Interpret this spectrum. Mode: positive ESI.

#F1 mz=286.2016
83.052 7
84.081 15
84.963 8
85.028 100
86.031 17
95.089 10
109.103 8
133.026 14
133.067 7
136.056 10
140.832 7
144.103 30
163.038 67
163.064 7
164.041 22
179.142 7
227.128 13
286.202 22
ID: acylcarnitine; CAR 8:1; C15H27NO4; [M+H]+. The chain is known only by its carbons and double bonds. Observed at 3.7 min.
Peak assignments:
- 84.081: C5H10N+
- 85.028: C4H5O2+
- 109.103: C8H13+
- 144.103: C7H14NO2+
- 179.142: C12H19O+
- 227.128: C12H19O4+
- 286.202: C15H28NO4+ (precursor)

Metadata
Organism or sample type: Homo sapiens
Instrument: maXis
Study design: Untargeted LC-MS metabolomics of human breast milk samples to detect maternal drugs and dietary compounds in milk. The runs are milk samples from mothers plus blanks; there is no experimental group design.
Method: RPLC positive mode, maXis impact HD
Material: breast milk
Study: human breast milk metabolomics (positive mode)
Keywords: breast milk, prenatal, drugs
Repository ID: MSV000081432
